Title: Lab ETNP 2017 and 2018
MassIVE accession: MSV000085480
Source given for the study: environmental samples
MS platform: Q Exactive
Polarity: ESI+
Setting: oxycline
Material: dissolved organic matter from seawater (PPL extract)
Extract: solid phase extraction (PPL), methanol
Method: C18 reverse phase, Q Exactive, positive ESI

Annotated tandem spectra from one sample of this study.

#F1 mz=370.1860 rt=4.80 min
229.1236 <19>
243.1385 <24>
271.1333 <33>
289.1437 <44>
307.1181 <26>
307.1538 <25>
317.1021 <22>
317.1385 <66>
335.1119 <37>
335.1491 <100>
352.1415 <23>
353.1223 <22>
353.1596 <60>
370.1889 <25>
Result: The ion is C18H28NO7+.
Assigned peaks: 370.1889 C18H28NO7+ precursor; 353.1596 C18H25O7+; 335.1491 C18H23O6+; 317.1385 C18H21O5+; 307.1538 C17H23O5+; 307.1181 C16H19O6+; 289.1437 C17H21O4+; 271.1333 C17H19O3+; 243.1385 C16H19O2+

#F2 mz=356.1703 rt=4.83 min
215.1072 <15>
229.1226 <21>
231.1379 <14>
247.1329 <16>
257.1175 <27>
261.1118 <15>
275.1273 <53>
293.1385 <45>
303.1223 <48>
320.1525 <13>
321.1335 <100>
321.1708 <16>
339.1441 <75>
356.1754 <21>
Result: The ion is C17H26NO7+.
Assigned peaks: 339.1441 C17H23O7+; 321.1335 C17H21O6+; 303.1223 C17H19O5+; 293.1385 C16H21O5+; 275.1273 C16H19O4+; 261.1118 C15H17O4+; 257.1175 C16H17O3+; 247.1329 C15H19O3+; 231.1379 C15H19O2+; 229.1226 C15H17O2+; 215.1072 C14H15O2+

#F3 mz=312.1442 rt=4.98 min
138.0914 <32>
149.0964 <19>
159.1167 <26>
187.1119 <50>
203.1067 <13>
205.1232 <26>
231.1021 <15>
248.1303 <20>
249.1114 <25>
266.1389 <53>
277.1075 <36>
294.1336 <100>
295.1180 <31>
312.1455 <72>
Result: The ion is C15H22NO6+.
Assigned peaks: 312.1455 C15H22NO6+ precursor; 295.1180 C15H19O6+; 294.1336 C15H20NO5+; 277.1075 C15H17O5+; 266.1389 C14H20NO4+; 249.1114 C14H17O4+; 231.1021 C14H15O3+; 205.1232 C13H17O2+; 203.1067 C13H15O2+; 187.1119 C13H15O+; 159.1167 C12H15+; 149.0964 C10H13O+; 138.0914 C8H12NO+

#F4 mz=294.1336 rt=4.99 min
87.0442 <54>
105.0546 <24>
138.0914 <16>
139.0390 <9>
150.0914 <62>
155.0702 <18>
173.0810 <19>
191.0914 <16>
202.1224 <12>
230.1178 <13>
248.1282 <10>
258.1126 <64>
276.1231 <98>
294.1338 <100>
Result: The ion is C15H20NO5+.
Assigned peaks: 294.1338 C15H20NO5+ precursor; 276.1231 C15H18NO4+; 258.1126 C15H16NO3+; 248.1282 C14H18NO3+; 230.1178 C14H16NO2+; 202.1224 C13H16NO+; 191.0914 C8H15O5+; 173.0810 C8H13O4+; 155.0702 C8H11O3+; 150.0914 C9H12NO+; 139.0390 C7H7O3+; 138.0914 C8H12NO+; 105.0546 C4H9O3+; 87.0442 C4H7O2+

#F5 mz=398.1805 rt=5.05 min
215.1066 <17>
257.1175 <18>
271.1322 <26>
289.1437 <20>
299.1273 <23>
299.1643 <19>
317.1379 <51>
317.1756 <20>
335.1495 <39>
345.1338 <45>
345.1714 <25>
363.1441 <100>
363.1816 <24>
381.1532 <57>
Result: C19H28NO8+; most likely C19H24O8 as [M+NH4]+. No structure assigned.
Assigned peaks: 363.1441 C19H23O7+; 345.1338 C19H21O6+; 335.1495 C18H23O6+; 317.1379 C18H21O5+; 299.1273 C18H19O4+; 289.1437 C17H21O4+; 271.1322 C17H19O3+; 257.1175 C16H17O3+; 215.1066 C14H15O2+

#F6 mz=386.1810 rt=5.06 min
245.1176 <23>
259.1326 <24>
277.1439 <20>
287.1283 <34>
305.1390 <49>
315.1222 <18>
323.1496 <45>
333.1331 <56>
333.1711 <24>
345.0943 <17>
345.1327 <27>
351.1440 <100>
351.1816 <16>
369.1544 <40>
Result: C18H28NO8+; most likely C18H24O8 as [M+NH4]+. No structure assigned.
Assigned peaks: 369.1544 C18H25O8+; 351.1440 C18H23O7+; 333.1331 C18H21O6+; 323.1496 C17H23O6+; 315.1222 C18H19O5+; 305.1390 C17H21O5+; 287.1283 C17H19O4+; 277.1439 C16H21O4+; 259.1326 C16H19O3+; 245.1176 C15H17O3+

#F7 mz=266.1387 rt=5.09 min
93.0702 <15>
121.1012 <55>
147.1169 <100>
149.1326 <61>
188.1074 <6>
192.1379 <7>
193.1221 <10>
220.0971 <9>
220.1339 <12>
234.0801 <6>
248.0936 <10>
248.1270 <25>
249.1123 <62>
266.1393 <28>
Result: The ion is C14H20NO4+.
Assigned peaks: 266.1393 C14H20NO4+ precursor; 249.1123 C14H17O4+; 220.1339 C13H18NO2+; 220.0971 C12H14NO3+; 193.1221 C12H17O2+; 192.1379 C12H18NO+; 188.1074 C12H14NO+; 149.1326 C11H17+; 147.1169 C11H15+; 121.1012 C9H13+; 93.0702 C7H9+

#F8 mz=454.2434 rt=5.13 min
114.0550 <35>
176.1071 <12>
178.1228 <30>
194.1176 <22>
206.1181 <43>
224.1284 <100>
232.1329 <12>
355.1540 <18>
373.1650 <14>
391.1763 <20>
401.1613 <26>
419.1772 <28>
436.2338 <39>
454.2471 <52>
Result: No confident match or formula.

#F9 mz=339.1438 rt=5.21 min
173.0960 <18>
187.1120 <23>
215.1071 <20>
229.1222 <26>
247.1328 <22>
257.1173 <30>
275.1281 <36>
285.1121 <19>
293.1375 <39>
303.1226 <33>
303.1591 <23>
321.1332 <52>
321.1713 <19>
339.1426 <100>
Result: C17H23O7+; most likely C17H22O7 as [M+H]+. No structure assigned.
Assigned peaks: 339.1426 C17H23O7+ precursor; 321.1332 C17H21O6+; 303.1226 C17H19O5+; 285.1121 C17H17O4+; 275.1281 C16H19O4+; 257.1173 C16H17O3+; 247.1328 C15H19O3+; 229.1222 C15H17O2+; 215.1071 C14H15O2+; 187.1120 C13H15O+; 173.0960 C12H13O+

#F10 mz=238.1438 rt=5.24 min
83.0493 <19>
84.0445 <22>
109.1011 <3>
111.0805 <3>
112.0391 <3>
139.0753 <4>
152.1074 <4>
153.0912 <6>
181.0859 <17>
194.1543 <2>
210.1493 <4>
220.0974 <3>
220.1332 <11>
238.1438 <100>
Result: C13H20NO3+; most likely C13H19NO3 as [M+H]+. No structure assigned.
Assigned peaks: 238.1438 C13H20NO3+ precursor; 220.1332 C13H18NO2+; 210.1493 C12H20NO2+; 194.1543 C12H20NO+; 181.0859 C10H13O3+; 153.0912 C9H13O2+; 152.1074 C9H14NO+; 139.0753 C8H11O2+; 112.0391 C5H6NO2+; 111.0805 C7H11O+; 109.1011 C8H13+; 84.0445 C4H6NO+; 83.0493 C5H7O+

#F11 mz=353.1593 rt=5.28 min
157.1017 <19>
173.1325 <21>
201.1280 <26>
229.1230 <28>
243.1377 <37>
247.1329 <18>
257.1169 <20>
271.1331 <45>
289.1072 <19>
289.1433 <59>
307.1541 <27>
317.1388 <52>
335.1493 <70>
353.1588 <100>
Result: C18H25O7+; most likely C18H24O7 as [M+H]+. No structure assigned.
Assigned peaks: 353.1588 C18H25O7+ precursor; 335.1493 C18H23O6+; 317.1388 C18H21O5+; 307.1541 C17H23O5+; 289.1433 C17H21O4+; 289.1072 C16H17O5+; 271.1331 C17H19O3+; 257.1169 C16H17O3+; 247.1329 C15H19O3+; 243.1377 C16H19O2+; 229.1230 C15H17O2+; 201.1280 C14H17O+; 173.1325 C13H17+; 157.1017 C12H13+

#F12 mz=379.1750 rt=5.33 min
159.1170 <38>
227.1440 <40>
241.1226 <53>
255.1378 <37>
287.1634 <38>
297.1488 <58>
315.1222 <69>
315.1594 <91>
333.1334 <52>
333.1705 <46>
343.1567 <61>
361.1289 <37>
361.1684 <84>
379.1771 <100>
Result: C20H27O7+; most likely C20H26O7 as [M+H]+. No structure assigned.
Assigned peaks: 379.1771 C20H27O7+ precursor; 333.1705 C19H25O5+; 333.1334 C18H21O6+; 315.1594 C19H23O4+; 315.1222 C18H19O5+; 297.1488 C19H21O3+; 287.1634 C18H23O3+; 255.1378 C17H19O2+; 241.1226 C16H17O2+; 227.1440 C16H19O+; 159.1170 C12H15+

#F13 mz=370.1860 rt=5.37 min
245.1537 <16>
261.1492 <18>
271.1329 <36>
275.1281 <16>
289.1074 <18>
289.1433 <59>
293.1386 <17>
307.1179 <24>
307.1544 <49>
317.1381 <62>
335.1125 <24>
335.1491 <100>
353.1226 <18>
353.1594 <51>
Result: C18H28NO7+; most likely C18H24O7 as [M+NH4]+. No structure assigned.
Assigned peaks: 353.1594 C18H25O7+; 335.1491 C18H23O6+; 317.1381 C18H21O5+; 307.1544 C17H23O5+; 307.1179 C16H19O6+; 293.1386 C16H21O5+; 289.1433 C17H21O4+; 289.1074 C16H17O5+; 275.1281 C16H19O4+; 271.1329 C17H19O3+; 261.1492 C16H21O3+; 245.1537 C16H21O2+

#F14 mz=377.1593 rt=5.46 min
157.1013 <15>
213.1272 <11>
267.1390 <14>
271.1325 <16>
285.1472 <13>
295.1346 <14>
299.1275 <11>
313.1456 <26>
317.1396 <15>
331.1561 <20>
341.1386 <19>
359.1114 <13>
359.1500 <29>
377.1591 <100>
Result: The ion is C20H25O7+.
Assigned peaks: 377.1591 C20H25O7+ precursor; 359.1500 C20H23O6+; 341.1386 C20H21O5+; 299.1275 C18H19O4+; 271.1325 C17H19O3+; 267.1390 C18H19O2+; 213.1272 C15H17O+; 157.1013 C12H13+

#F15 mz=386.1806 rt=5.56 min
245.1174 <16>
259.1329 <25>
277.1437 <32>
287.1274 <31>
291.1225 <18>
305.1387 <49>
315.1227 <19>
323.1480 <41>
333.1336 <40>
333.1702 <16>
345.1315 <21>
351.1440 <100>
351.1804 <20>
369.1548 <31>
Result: C18H28NO8+; most likely C18H24O8 as [M+NH4]+. No structure assigned.
Assigned peaks: 369.1548 C18H25O8+; 351.1440 C18H23O7+; 333.1336 C18H21O6+; 315.1227 C18H19O5+; 305.1387 C17H21O5+; 291.1225 C16H19O5+; 287.1274 C17H19O4+; 277.1437 C16H21O4+; 259.1329 C16H19O3+; 245.1174 C15H17O3+

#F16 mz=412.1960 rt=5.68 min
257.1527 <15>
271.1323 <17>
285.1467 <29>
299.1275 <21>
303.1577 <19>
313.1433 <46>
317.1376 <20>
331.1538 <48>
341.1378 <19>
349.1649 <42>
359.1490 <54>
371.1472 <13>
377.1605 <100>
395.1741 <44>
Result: C20H30NO8+; most likely C20H26O8 as [M+NH4]+. No structure assigned.
Assigned peaks: 377.1605 C20H25O7+; 359.1490 C20H23O6+; 349.1649 C19H25O6+; 341.1378 C20H21O5+; 331.1538 C19H23O5+; 317.1376 C18H21O5+; 313.1433 C19H21O4+; 299.1275 C18H19O4+; 271.1323 C17H19O3+

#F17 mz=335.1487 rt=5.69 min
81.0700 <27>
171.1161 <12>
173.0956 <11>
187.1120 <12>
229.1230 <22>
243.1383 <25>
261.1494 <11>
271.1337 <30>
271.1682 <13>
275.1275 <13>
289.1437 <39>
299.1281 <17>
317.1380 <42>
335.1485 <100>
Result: The ion is C18H23O6+.
Assigned peaks: 335.1485 C18H23O6+ precursor; 317.1380 C18H21O5+; 299.1281 C18H19O4+; 289.1437 C17H21O4+; 275.1275 C16H19O4+; 271.1337 C17H19O3+; 261.1494 C16H21O3+; 243.1383 C16H19O2+; 229.1230 C15H17O2+; 187.1120 C13H15O+; 173.0956 C12H13O+; 171.1161 C13H15+; 81.0700 C6H9+

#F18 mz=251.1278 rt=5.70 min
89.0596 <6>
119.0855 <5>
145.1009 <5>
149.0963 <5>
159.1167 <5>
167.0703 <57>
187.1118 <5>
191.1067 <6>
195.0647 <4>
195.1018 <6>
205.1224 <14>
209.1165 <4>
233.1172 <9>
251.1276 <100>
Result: C14H19O4+; most likely C14H18O4 as [M+H]+. No structure assigned.
Assigned peaks: 251.1276 C14H19O4+ precursor; 233.1172 C14H17O3+; 209.1165 C12H17O3+; 205.1224 C13H17O2+; 195.1018 C11H15O3+; 195.0647 C10H11O4+; 191.1067 C12H15O2+; 187.1118 C13H15O+; 167.0703 C9H11O3+; 159.1167 C12H15+; 149.0963 C10H13O+; 145.1009 C11H13+; 119.0855 C9H11+
Candidates for C14H18O4 [M+H]+, with the chance of each: CC=C(C)C(=O)C(C)c1oc(=O)c(C)c(O)c1C (in silico): 7%; Phomapyrone G, COc1cc(C(C)=CC2(C)OC2C)oc(=O)c1C: 5%; other: 88%

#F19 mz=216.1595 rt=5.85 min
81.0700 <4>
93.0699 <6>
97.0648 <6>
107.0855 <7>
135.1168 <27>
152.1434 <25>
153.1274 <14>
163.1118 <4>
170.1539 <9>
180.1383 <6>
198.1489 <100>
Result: C11H22NO3+; most likely C11H21NO3 as [M+H]+. No structure assigned.
Assigned peaks: 198.1489 C11H20NO2+; 180.1383 C11H18NO+; 170.1539 C10H20NO+; 163.1118 C11H15O+; 153.1274 C10H17O+; 152.1434 C10H18N+; 135.1168 C10H15+; 107.0855 C8H11+; 97.0648 C6H9O+; 93.0699 C7H9+; 81.0700 C6H9+
Candidates for C11H21NO3 [M+H]+, with the chance of each: 11-amino-11-oxoundecanoic acid, NC(=O)CCCCCCCCCC(=O)O (in silico): 19%; 11-amino-2-oxoundecanoic acid, NCCCCCCCCCC(=O)C(=O)O: 3%; other: 78%

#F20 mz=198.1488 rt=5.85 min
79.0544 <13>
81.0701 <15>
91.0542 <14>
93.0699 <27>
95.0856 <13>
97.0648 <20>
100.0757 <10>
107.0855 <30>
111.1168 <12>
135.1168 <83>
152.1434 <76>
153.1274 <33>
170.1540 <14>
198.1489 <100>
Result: The ion is C11H20NO2+.
Assigned peaks: 198.1489 C11H20NO2+ precursor; 170.1540 C10H20NO+; 153.1274 C10H17O+; 152.1434 C10H18N+; 135.1168 C10H15+; 111.1168 C8H15+; 107.0855 C8H11+; 100.0757 C5H10NO+; 97.0648 C6H9O+; 95.0856 C7H11+; 93.0699 C7H9+; 91.0542 C7H7+; 81.0701 C6H9+; 79.0544 C6H7+
